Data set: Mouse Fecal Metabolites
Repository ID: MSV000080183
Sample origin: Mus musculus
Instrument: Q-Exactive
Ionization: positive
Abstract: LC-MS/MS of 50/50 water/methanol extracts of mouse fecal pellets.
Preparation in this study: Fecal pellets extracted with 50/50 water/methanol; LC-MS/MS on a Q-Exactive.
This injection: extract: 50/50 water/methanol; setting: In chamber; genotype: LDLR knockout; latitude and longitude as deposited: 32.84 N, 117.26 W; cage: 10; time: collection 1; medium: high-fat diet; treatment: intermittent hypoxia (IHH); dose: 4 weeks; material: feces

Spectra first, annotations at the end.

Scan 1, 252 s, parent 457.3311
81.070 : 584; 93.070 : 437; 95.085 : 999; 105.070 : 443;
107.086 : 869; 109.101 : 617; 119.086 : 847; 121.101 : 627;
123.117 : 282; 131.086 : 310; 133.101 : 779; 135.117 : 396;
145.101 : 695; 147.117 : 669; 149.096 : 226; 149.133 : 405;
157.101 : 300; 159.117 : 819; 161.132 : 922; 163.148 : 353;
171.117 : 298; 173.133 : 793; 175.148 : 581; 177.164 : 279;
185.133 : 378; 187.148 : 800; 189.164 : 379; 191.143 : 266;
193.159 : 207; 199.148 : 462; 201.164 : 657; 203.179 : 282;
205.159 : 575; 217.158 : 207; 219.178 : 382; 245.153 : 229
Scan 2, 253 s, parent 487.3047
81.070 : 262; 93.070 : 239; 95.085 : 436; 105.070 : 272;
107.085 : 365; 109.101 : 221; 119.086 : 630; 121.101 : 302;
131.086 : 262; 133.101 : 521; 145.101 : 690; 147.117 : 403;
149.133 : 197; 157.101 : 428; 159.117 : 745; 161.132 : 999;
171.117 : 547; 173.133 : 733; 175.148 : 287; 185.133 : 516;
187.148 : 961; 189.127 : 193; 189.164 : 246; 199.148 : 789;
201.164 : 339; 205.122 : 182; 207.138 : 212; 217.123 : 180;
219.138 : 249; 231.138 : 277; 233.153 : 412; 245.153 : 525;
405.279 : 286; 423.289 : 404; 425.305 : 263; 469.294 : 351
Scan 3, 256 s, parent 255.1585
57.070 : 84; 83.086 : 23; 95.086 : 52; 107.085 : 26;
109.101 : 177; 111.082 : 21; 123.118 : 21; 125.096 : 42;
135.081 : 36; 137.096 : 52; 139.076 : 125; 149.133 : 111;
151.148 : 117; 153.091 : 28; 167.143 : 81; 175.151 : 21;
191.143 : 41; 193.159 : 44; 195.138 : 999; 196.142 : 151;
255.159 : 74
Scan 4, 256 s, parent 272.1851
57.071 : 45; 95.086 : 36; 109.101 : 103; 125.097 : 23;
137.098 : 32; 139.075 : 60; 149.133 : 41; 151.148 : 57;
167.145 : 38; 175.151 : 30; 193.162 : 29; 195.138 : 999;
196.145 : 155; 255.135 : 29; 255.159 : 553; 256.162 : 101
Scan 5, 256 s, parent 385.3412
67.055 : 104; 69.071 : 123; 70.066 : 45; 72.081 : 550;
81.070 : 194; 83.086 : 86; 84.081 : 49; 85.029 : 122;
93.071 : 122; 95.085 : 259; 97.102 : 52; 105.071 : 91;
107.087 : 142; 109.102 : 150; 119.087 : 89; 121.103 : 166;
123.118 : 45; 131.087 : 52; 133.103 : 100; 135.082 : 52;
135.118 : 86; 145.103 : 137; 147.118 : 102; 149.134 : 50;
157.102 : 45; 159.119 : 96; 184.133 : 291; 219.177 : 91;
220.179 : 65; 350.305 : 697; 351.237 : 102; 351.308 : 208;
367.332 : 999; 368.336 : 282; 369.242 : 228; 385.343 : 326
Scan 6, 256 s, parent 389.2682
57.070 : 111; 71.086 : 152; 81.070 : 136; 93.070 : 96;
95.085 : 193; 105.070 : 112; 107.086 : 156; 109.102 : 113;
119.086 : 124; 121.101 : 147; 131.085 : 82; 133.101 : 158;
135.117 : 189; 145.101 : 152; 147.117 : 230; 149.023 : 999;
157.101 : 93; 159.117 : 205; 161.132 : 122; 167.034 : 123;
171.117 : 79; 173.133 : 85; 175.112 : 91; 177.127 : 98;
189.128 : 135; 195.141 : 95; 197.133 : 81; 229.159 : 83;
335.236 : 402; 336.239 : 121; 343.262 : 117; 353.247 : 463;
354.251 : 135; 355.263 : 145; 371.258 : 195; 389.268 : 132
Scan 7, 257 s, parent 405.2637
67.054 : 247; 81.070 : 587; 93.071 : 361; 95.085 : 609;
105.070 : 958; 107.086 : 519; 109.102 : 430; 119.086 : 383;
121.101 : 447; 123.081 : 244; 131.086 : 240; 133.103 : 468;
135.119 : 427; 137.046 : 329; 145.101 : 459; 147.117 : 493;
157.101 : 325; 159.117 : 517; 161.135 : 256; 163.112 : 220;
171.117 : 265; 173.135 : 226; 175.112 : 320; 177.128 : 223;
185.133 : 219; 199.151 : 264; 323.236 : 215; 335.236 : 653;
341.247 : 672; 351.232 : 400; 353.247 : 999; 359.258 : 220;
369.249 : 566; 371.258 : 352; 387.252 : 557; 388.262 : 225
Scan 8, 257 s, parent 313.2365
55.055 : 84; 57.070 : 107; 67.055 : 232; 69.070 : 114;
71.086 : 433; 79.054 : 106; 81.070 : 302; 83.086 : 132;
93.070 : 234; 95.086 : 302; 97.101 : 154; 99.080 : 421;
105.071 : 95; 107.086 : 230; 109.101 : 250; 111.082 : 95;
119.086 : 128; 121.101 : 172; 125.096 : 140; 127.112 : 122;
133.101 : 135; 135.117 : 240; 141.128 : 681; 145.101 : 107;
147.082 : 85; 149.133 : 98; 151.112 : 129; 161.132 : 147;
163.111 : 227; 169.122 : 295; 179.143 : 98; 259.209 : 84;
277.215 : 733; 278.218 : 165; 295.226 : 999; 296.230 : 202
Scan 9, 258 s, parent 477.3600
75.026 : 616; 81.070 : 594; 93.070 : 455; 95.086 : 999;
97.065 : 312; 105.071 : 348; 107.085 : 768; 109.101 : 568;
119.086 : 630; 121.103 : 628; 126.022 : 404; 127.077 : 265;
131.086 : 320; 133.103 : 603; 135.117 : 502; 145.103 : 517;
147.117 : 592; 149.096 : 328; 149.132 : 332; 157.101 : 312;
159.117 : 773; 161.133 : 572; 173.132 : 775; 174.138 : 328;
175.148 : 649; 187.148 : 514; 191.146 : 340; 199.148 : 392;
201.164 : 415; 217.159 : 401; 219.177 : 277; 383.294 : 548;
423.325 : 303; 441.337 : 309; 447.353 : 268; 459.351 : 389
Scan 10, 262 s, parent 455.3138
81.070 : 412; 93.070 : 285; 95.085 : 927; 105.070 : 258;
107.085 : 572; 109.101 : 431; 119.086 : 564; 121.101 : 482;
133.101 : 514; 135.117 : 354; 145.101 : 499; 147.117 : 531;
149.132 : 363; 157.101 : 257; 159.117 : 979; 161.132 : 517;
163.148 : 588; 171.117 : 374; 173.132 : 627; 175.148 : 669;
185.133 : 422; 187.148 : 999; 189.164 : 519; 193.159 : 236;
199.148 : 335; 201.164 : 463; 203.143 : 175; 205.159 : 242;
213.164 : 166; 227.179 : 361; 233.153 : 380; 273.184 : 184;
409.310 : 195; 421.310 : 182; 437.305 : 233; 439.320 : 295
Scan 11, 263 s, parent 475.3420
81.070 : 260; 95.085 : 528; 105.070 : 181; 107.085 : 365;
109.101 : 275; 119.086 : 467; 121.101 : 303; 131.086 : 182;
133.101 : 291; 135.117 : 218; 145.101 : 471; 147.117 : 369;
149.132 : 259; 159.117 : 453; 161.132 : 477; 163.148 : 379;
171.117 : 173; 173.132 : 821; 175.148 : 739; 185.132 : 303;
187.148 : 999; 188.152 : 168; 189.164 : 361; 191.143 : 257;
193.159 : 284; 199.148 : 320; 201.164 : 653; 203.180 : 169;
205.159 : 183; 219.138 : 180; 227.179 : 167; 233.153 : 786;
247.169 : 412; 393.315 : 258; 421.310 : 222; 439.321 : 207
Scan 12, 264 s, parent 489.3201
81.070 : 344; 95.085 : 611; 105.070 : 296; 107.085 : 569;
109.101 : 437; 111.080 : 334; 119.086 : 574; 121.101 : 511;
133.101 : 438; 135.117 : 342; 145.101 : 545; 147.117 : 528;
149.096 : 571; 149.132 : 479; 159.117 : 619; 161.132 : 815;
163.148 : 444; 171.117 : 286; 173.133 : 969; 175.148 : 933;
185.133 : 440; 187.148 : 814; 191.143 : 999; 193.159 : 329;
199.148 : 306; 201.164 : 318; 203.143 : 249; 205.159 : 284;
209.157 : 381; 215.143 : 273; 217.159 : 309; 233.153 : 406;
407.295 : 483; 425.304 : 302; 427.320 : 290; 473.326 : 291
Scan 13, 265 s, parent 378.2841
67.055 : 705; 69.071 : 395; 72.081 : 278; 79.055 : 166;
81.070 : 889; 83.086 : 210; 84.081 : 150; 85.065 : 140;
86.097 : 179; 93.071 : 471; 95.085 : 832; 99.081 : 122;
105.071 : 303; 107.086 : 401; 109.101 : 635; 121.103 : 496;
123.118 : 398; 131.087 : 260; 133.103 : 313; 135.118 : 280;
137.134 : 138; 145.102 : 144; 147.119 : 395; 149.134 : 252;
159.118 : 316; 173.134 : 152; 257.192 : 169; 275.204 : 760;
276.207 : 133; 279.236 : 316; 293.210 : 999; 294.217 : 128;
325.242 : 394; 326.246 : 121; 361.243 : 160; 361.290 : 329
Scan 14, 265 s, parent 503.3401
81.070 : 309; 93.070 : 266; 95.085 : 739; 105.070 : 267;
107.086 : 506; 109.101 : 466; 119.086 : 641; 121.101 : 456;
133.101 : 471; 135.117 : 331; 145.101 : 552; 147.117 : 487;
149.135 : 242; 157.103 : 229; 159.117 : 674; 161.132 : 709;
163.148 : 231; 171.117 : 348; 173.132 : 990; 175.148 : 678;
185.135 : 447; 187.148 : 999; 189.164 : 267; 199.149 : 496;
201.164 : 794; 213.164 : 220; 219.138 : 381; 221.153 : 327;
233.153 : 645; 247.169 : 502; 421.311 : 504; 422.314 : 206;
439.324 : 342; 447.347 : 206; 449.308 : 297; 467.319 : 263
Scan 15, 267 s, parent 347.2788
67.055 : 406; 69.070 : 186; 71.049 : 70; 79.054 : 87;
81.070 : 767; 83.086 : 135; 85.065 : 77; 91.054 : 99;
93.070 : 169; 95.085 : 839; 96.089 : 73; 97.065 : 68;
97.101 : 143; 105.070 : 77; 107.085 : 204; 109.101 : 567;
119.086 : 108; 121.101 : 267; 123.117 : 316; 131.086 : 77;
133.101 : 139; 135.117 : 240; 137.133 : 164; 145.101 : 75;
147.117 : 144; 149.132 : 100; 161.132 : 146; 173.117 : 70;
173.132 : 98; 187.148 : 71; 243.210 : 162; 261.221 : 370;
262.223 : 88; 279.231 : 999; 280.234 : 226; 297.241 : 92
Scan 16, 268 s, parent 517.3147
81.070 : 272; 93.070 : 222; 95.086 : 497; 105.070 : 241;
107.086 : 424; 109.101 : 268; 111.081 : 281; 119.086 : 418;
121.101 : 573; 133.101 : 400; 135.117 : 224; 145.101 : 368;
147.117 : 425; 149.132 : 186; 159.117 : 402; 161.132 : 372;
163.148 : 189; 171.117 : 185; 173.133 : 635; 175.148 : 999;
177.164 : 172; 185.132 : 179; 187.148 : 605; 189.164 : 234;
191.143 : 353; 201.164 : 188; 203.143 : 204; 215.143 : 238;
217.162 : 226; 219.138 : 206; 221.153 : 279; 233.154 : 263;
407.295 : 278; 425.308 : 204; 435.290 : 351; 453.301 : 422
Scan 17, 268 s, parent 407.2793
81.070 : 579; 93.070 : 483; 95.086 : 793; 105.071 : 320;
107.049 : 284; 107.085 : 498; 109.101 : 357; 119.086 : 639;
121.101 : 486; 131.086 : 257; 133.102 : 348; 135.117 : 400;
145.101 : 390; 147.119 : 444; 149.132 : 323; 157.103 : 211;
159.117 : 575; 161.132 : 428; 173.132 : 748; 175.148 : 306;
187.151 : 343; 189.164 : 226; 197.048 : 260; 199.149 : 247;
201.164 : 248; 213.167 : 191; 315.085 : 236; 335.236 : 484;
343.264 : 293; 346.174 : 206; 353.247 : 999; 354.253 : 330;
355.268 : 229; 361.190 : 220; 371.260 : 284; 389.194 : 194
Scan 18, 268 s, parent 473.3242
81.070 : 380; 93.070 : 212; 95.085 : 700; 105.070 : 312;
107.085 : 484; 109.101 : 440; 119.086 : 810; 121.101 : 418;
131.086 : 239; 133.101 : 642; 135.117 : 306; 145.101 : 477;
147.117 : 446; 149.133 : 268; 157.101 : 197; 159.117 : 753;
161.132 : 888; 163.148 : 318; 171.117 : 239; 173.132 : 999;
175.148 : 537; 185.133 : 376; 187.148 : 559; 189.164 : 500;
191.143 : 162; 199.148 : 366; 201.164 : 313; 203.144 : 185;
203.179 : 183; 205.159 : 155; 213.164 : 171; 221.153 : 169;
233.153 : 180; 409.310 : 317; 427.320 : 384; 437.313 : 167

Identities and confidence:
1 (457.3311): Ion formula C29H45O4+; adduct and structure open.
Assigned peaks: 81.070 C6H9+ | 93.070 C7H9+ | 95.085 C7H11+ | 105.070 C8H9+ | 107.086 C8H11+ | 109.101 C8H13+ | 119.086 C9H11+ | 121.101 C9H13+ | 123.117 C9H15+ | 131.086 C10H11+ | 133.101 C10H13+ | 135.117 C10H15+ | 145.101 C11H13+ | 147.117 C11H15+ | 149.096 C10H13O+ | 149.133 C11H17+ | 157.101 C12H13+ | 159.117 C12H15+ | 161.132 C12H17+ | 163.148 C12H19+ | 171.117 C13H15+ | 173.133 C13H17+ | 175.148 C13H19+ | 177.164 C13H21+ | 185.133 C14H17+ | 187.148 C14H19+ | 189.164 C14H21+ | 191.143 C13H19O+ | 193.159 C13H21O+ | 199.148 C15H19+ | 201.164 C15H21+ | 203.179 C15H23+ | 205.159 C14H21O+ | 217.158 C15H21O+ | 245.153 C16H21O2+
2 (487.3047): Level 3: related to the [M+H]+ ion of ilexgeninA, CC1CCC2(C(=O)O)CCC3(C)C(=CCC4C5(C)CCC(O)C(C)(C(=O)O)C5CCC43C)C2C1(C)O, with -CH4 (-16.0313 Da). Ion C29H43O6+, neutral C29H42O6. The formula is firmer than the structure.
Assigned peaks: 81.070 C6H9+ | 93.070 C7H9+ | 95.085 C7H11+ | 105.070 C8H9+ | 107.085 C8H11+ | 109.101 C8H13+ | 119.086 C9H11+ | 121.101 C9H13+ | 131.086 C10H11+ | 133.101 C10H13+ | 145.101 C11H13+ | 147.117 C11H15+ | 149.133 C11H17+ | 157.101 C12H13+ | 159.117 C12H15+ | 161.132 C12H17+ | 171.117 C13H15+ | 173.133 C13H17+ | 175.148 C13H19+ | 185.133 C14H17+ | 187.148 C14H19+ | 189.164 C14H21+ | 199.148 C15H19+ | 201.164 C15H21+ | 205.122 C13H17O2+ | 219.138 C14H19O2+ | 231.138 C15H19O2+ | 405.279 C28H37O2+ (CH6O4 lost) | 423.289 C28H39O3+ (CH2O2 + H2O lost) | 425.305 C28H41O3+ (CH2O3 lost) | 469.294 C29H41O5+ (H2O lost)
3 (255.1585): Ion formula C14H23O4+; adduct and structure open.
Assigned peaks: 57.070 C4H9+ | 95.086 C7H11+ | 109.101 C8H13+ | 125.096 C8H13O+ | 137.096 C9H13O+ | 139.076 C8H11O2+ | 149.133 C11H17+ | 151.148 C11H19+ | 167.143 C11H19O+ (C3H4O3 lost) | 191.143 C13H19O+ (CH2O2 + H2O lost) | 193.159 C13H21O+ (CH2O3 lost) | 195.138 C12H19O2+ (C2H4O2 lost) | 255.159 C14H23O4+ precursor
4 (272.1851): Ion formula C14H26NO4+; adduct and structure open.
Assigned peaks: 57.071 C4H9+ | 109.101 C8H13+ | 139.075 C8H11O2+ | 149.133 C11H17+ | 151.148 C11H19+ | 195.138 C12H19O2+ (C2H7NO2 lost) | 255.159 C14H23O4+ (NH3 lost)
5 (385.3412): Likely formula C22H44N2O3 ([M+H]+, ion C22H45N2O3+).
Assigned peaks: 67.055 C5H7+ | 69.071 C5H9+ | 70.066 C4H8N+ | 72.081 C4H10N+ | 81.070 C6H9+ | 83.086 C6H11+ | 84.081 C5H10N+ | 85.029 C4H5O2+ | 93.071 C7H9+ | 95.085 C7H11+ | 97.102 C7H13+ | 105.071 C8H9+ | 107.087 C8H11+ | 109.102 C8H13+ | 119.087 C9H11+ | 121.103 C9H13+ | 123.118 C9H15+ | 131.087 C10H11+ | 133.103 C10H13+ | 135.082 C9H11O+ | 135.118 C10H15+ | 157.102 C12H13+ | 184.133 C10H18NO2+ | 350.305 C22H40NO2+ (H2O + NH3 lost) | 367.332 C22H43N2O2+ (H2O lost) | 385.343 C22H45N2O3+ precursor
6 (389.2682): Ion formula C24H37O4+; adduct and structure open. Likely class: Steroids and steroid derivatives.
Assigned peaks: 57.070 C4H9+ | 71.086 C5H11+ | 81.070 C6H9+ | 93.070 C7H9+ | 95.085 C7H11+ | 105.070 C8H9+ | 107.086 C8H11+ | 109.102 C8H13+ | 119.086 C9H11+ | 121.101 C9H13+ | 131.085 C10H11+ | 133.101 C10H13+ | 135.117 C10H15+ | 145.101 C11H13+ | 147.117 C11H15+ | 149.023 C8H5O3+ | 157.101 C12H13+ | 159.117 C12H15+ | 161.132 C12H17+ | 167.034 C8H7O4+ | 171.117 C13H15+ | 173.133 C13H17+ | 175.112 C12H15O+ | 177.127 C12H17O+ | 189.128 C13H17O+ | 197.133 C15H17+ | 229.159 C16H21O+ | 335.236 C24H31O+ (3 H2O lost) | 343.262 C23H35O2+ (CH2O2 lost) | 353.247 C24H33O2+ (2 H2O lost) | 371.258 C24H35O3+ (H2O lost) | 389.268 C24H37O4+ precursor
7 (405.2637): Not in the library, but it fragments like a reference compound (COC(=O)CCC(C)C1CCC2C3C(=O)C(O)C4CC(O)CCC4(C)C3CCC12C) offset by -16.0313 = -CH4. Ion C24H37O5+, neutral C24H36O5. The scaffold is a hypothesis.
Assigned peaks: 81.070 C6H9+ | 93.071 C7H9+ | 95.085 C7H11+ | 105.070 C8H9+ | 107.086 C8H11+ | 109.102 C8H13+ | 119.086 C9H11+ | 121.101 C9H13+ | 131.086 C10H11+ | 145.101 C11H13+ | 147.117 C11H15+ | 157.101 C12H13+ | 159.117 C12H15+ | 163.112 C11H15O+ | 171.117 C13H15+ | 175.112 C12H15O+ | 177.128 C12H17O+ | 185.133 C14H17+ | 341.247 C23H33O2+ (CH2O2 + H2O lost) | 351.232 C24H31O2+ (3 H2O lost) | 387.252 C24H35O4+ (H2O lost)
8 (313.2365): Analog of FA 18:2;O; mass difference +15.9949, +O. Ion C18H33O4+, neutral C18H32O4. The formula is firmer than the structure.
Assigned peaks: 55.055 C4H7+ | 57.070 C4H9+ | 67.055 C5H7+ | 69.070 C5H9+ | 71.086 C5H11+ | 79.054 C6H7+ | 81.070 C6H9+ | 83.086 C6H11+ | 93.070 C7H9+ | 95.086 C7H11+ | 97.101 C7H13+ | 99.080 C6H11O+ | 105.071 C8H9+ | 107.086 C8H11+ | 109.101 C8H13+ | 111.082 C7H11O+ | 119.086 C9H11+ | 121.101 C9H13+ | 125.096 C8H13O+ | 127.112 C8H15O+ | 133.101 C10H13+ | 135.117 C10H15+ | 145.101 C11H13+ | 147.082 C10H11O+ | 149.133 C11H17+ | 151.112 C10H15O+ | 161.132 C12H17+ | 163.111 C11H15O+ | 169.122 C10H17O2+ | 179.143 C12H19O+ | 277.215 C18H29O2+ (2 H2O lost) | 295.226 C18H31O3+ (H2O lost)
9 (477.3600): Ion formula C29H49O5+; adduct and structure open.
Assigned peaks: 81.070 C6H9+ | 93.070 C7H9+ | 95.086 C7H11+ | 97.065 C6H9O+ | 105.071 C8H9+ | 107.085 C8H11+ | 109.101 C8H13+ | 119.086 C9H11+ | 121.103 C9H13+ | 131.086 C10H11+ | 135.117 C10H15+ | 147.117 C11H15+ | 149.096 C10H13O+ | 149.132 C11H17+ | 157.101 C12H13+ | 159.117 C12H15+ | 161.133 C12H17+ | 173.132 C13H17+ | 175.148 C13H19+ | 187.148 C14H19+ | 199.148 C15H19+ | 201.164 C15H21+ | 217.159 C15H21O+ | 383.294 C26H39O2+ (C3H10O3 lost) | 423.325 C29H43O2+ (3 H2O lost) | 441.337 C29H45O3+ (2 H2O lost) | 459.351 C29H47O4+ (H2O lost)
10 (455.3138): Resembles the [M+H-H2O]+ spectrum of Asiatic Acid (CC1CCC2(C(=O)O)CCC3(C)C(=CCC4C5(C)CC(O)C(O)C(C)(CO)C5CCC43C)C2C1C, m/z 471.3469); the precursor differs by -CH4. That gives C29H43O4+. Treat the relationship as a lead only.
Assigned peaks: 81.070 C6H9+ | 93.070 C7H9+ | 95.085 C7H11+ | 105.070 C8H9+ | 107.085 C8H11+ | 109.101 C8H13+ | 119.086 C9H11+ | 121.101 C9H13+ | 133.101 C10H13+ | 135.117 C10H15+ | 145.101 C11H13+ | 147.117 C11H15+ | 149.132 C11H17+ | 157.101 C12H13+ | 159.117 C12H15+ | 161.132 C12H17+ | 163.148 C12H19+ | 171.117 C13H15+ | 173.132 C13H17+ | 175.148 C13H19+ | 185.133 C14H17+ | 187.148 C14H19+ | 189.164 C14H21+ | 199.148 C15H19+ | 201.164 C15H21+ | 203.143 C14H19O+ | 205.159 C14H21O+ | 213.164 C16H21+ | 409.310 C28H41O2+ (CH2O2 lost) | 437.305 C29H41O3+ (H2O lost)
11 (475.3420): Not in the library, but it fragments like ilexgeninA (CC1CCC2(C(=O)O)CCC3(C)C(=CCC4C5(C)CCC(O)C(C)(C(=O)O)C5CCC43C)C2C1(C)O) offset by -27.9949 = -CO. That gives C29H46O5 ([M+H]+). Treat the relationship as a lead only.
Assigned peaks: 81.070 C6H9+ | 95.085 C7H11+ | 105.070 C8H9+ | 107.085 C8H11+ | 109.101 C8H13+ | 119.086 C9H11+ | 121.101 C9H13+ | 131.086 C10H11+ | 133.101 C10H13+ | 135.117 C10H15+ | 145.101 C11H13+ | 147.117 C11H15+ | 149.132 C11H17+ | 159.117 C12H15+ | 161.132 C12H17+ | 163.148 C12H19+ | 171.117 C13H15+ | 173.132 C13H17+ | 175.148 C13H19+ | 185.132 C14H17+ | 187.148 C14H19+ | 189.164 C14H21+ | 191.143 C13H19O+ | 193.159 C13H21O+ | 199.148 C15H19+ | 201.164 C15H21+ | 219.138 C14H19O2+ | 247.169 C16H23O2+ | 393.315 C28H41O+ (CH6O4 lost) | 421.310 C29H41O2+ (3 H2O lost) | 439.321 C29H43O3+ (2 H2O lost)
12 (489.3201): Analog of Bridgesigenin A (CC1(CO)CC2C3=CCC4C5(C)CCC(O)C(C)(C)C5CCC4(C)C3(C)C3CC2(CC1O)C(=O)O3); mass difference +1.9793, +O -CH2. That gives C29H44O6 ([M+H]+). The scaffold is a hypothesis.
Assigned peaks: 105.070 C8H9+ | 107.085 C8H11+ | 109.101 C8H13+ | 111.080 C7H11O+ | 119.086 C9H11+ | 121.101 C9H13+ | 133.101 C10H13+ | 135.117 C10H15+ | 145.101 C11H13+ | 147.117 C11H15+ | 149.096 C10H13O+ | 149.132 C11H17+ | 159.117 C12H15+ | 161.132 C12H17+ | 163.148 C12H19+ | 171.117 C13H15+ | 173.133 C13H17+ | 175.148 C13H19+ | 185.133 C14H17+ | 187.148 C14H19+ | 191.143 C13H19O+ | 193.159 C13H21O+ | 199.148 C15H19+ | 201.164 C15H21+ | 203.143 C14H19O+ | 205.159 C14H21O+ | 215.143 C15H19O+ | 217.159 C15H21O+ | 233.153 C15H21O2+ | 425.304 C28H41O3+ (CH2O2 + H2O lost) | 427.320 C28H43O3+ (CH2O3 lost)
13 (378.2841): Ion formula C19H40NO6+; adduct and structure open.
Assigned peaks: 67.055 C5H7+ | 69.071 C5H9+ | 79.055 C6H7+ | 81.070 C6H9+ | 83.086 C6H11+ | 85.065 C5H9O+ | 93.071 C7H9+ | 95.085 C7H11+ | 99.081 C6H11O+ | 105.071 C8H9+ | 107.086 C8H11+ | 109.101 C8H13+ | 121.103 C9H13+ | 123.118 C9H15+ | 131.087 C10H11+ | 133.103 C10H13+ | 135.118 C10H15+ | 137.134 C10H17+ | 145.102 C11H13+ | 149.134 C11H17+ | 159.118 C12H15+ | 293.210 C18H29O3+ (CH11NO3 lost)
14 (503.3401): Formula C30H46O6, ion [M+H]+. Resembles ilexgeninA (CC1CCC2(C(=O)O)CCC3(C)C(=CCC4C5(C)CCC(O)C(C)(C(=O)O)C5CCC43C)C2C1(C)O) but not peak for peak; possibly an isomer. Class: Lipids and lipid-like molecules / Prenol lipids.
Assigned peaks: 81.070 C6H9+ | 93.070 C7H9+ | 95.085 C7H11+ | 105.070 C8H9+ | 107.086 C8H11+ | 109.101 C8H13+ | 119.086 C9H11+ | 121.101 C9H13+ | 133.101 C10H13+ | 135.117 C10H15+ | 145.101 C11H13+ | 147.117 C11H15+ | 159.117 C12H15+ | 161.132 C12H17+ | 163.148 C12H19+ | 171.117 C13H15+ | 173.132 C13H17+ | 175.148 C13H19+ | 187.148 C14H19+ | 189.164 C14H21+ | 199.149 C15H19+ | 201.164 C15H21+ | 213.164 C16H21+ | 219.138 C14H19O2+ | 221.153 C14H21O2+ | 247.169 C16H23O2+ | 421.311 C29H41O2+ (CH6O4 lost) | 439.324 C29H43O3+ (CH2O2 + H2O lost) | 467.319 C30H43O4+ (2 H2O lost)
15 (347.2788): Likely formula C19H38O5 ([M+H]+, ion C19H39O5+). Likely class: Fatty Acyls.
Assigned peaks: 67.055 C5H7+ | 69.070 C5H9+ | 71.049 C4H7O+ | 79.054 C6H7+ | 81.070 C6H9+ | 83.086 C6H11+ | 85.065 C5H9O+ | 91.054 C7H7+ | 93.070 C7H9+ | 95.085 C7H11+ | 97.065 C6H9O+ | 97.101 C7H13+ | 105.070 C8H9+ | 107.085 C8H11+ | 109.101 C8H13+ | 119.086 C9H11+ | 121.101 C9H13+ | 123.117 C9H15+ | 131.086 C10H11+ | 133.101 C10H13+ | 135.117 C10H15+ | 137.133 C10H17+ | 145.101 C11H13+ | 147.117 C11H15+ | 149.132 C11H17+ | 161.132 C12H17+ | 173.117 C9H17O3+ | 173.132 C13H17+ | 187.148 C14H19+ | 243.210 C18H27+ | 261.221 C18H29O+ (CH10O4 lost) | 279.231 C18H31O2+ (CH8O3 lost) | 297.241 C18H33O3+ (CH6O2 lost)
Possible structures for C19H38O5 [M+H]+ (probability): methyl 9,10,18-trihydroxyoctadecanoate, COC(=O)CCCCCCCC(O)C(O)CCCCCCCCO: 0.04 | 9,18-dihydroxy-10-methoxyoctadecanoic acid, COC(CCCCCCCCO)C(O)CCCCCCCC(=O)O: 0.04 | 10,18-dihydroxy-9-methoxyoctadecanoic acid, COC(CCCCCCCC(=O)O)C(O)CCCCCCCCO: 0.04 | none of these: 0.88
16 (517.3147): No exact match. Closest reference: ilexgeninA, CC1CCC2(C(=O)O)CCC3(C)C(=CCC4C5(C)CCC(O)C(C)(C(=O)O)C5CCC43C)C2C1(C)O ([M+H]+ 503.3367), shifted by +13.9793 (+O -H2). Likely C30H44O7, observed as [M+H]+. Suggests CH2 oxidized to a carbonyl. Treat the relationship as a lead only.
Assigned peaks: 81.070 C6H9+ | 93.070 C7H9+ | 95.086 C7H11+ | 105.070 C8H9+ | 107.086 C8H11+ | 109.101 C8H13+ | 119.086 C9H11+ | 121.101 C9H13+ | 133.101 C10H13+ | 135.117 C10H15+ | 145.101 C11H13+ | 147.117 C11H15+ | 149.132 C11H17+ | 159.117 C12H15+ | 161.132 C12H17+ | 163.148 C12H19+ | 171.117 C13H15+ | 173.133 C13H17+ | 175.148 C13H19+ | 177.164 C13H21+ | 185.132 C14H17+ | 187.148 C14H19+ | 189.164 C14H21+ | 191.143 C13H19O+ | 201.164 C15H21+ | 203.143 C14H19O+ | 215.143 C15H19O+ | 219.138 C14H19O2+ | 221.153 C14H21O2+ | 233.154 C15H21O2+ | 407.295 C28H39O2+ | 435.290 C29H39O3+ (CH6O4 lost) | 453.301 C29H41O4+ (CH2O2 + H2O lost)
17 (407.2793): Likely formula C24H38O5 ([M+H]+, ion C24H39O5+). Likely class: Steroids and steroid derivatives.
Assigned peaks: 81.070 C6H9+ | 93.070 C7H9+ | 95.086 C7H11+ | 105.071 C8H9+ | 107.049 C7H7O+ | 107.085 C8H11+ | 109.101 C8H13+ | 119.086 C9H11+ | 121.101 C9H13+ | 131.086 C10H11+ | 133.102 C10H13+ | 135.117 C10H15+ | 145.101 C11H13+ | 149.132 C11H17+ | 159.117 C12H15+ | 161.132 C12H17+ | 173.132 C13H17+ | 175.148 C13H19+ | 189.164 C14H21+ | 199.149 C15H19+ | 201.164 C15H21+ | 335.236 C24H31O+ (H8O4 lost) | 343.264 C23H35O2+ (CH2O2 + H2O lost) | 353.247 C24H33O2+ (3 H2O lost) | 371.260 C24H35O3+ (2 H2O lost)
Possible structures for C24H38O5 [M+H]+ (probability): CC(CCC(=O)O)C1CCC2C3C(=O)C(O)C4CC(O)CCC4(C)C3CCC12C: 0.14 | 3alpha,12beta-Dihydroxy-11-oxo-5beta-cholan-24-oic Acid, CC(CCC(=O)O)C1CCC2C3CCC4CC(O)CCC4(C)C3C(=O)C(O)C12C: 0.06 | 7-Ketodeoxycholic acid, CC(CCC(=O)O)C1CCC2C3C(=O)CC4CC(O)CCC4(C)C3CC(O)C12C: 0.04 | CC(CCC(=O)O)C1CCC2C3CCC4CC(O)CCC4(C)C3CC(=O)OC12C: 0.04 | none of these: 0.72
18 (473.3242): Likely formula C29H44O5 ([M+H]+, ion C29H45O5+).
Assigned peaks: 81.070 C6H9+ | 93.070 C7H9+ | 95.085 C7H11+ | 105.070 C8H9+ | 107.085 C8H11+ | 109.101 C8H13+ | 119.086 C9H11+ | 121.101 C9H13+ | 131.086 C10H11+ | 133.101 C10H13+ | 135.117 C10H15+ | 145.101 C11H13+ | 147.117 C11H15+ | 149.133 C11H17+ | 157.101 C12H13+ | 159.117 C12H15+ | 161.132 C12H17+ | 163.148 C12H19+ | 171.117 C13H15+ | 173.132 C13H17+ | 175.148 C13H19+ | 185.133 C14H17+ | 187.148 C14H19+ | 189.164 C14H21+ | 191.143 C13H19O+ | 199.148 C15H19+ | 201.164 C15H21+ | 203.144 C14H19O+ | 203.179 C15H23+ | 205.159 C14H21O+ | 213.164 C16H21+ | 221.153 C14H21O2+ | 233.153 C15H21O2+ | 409.310 C28H41O2+ (CH2O2 + H2O lost) | 427.320 C28H43O3+ (CH2O2 lost)
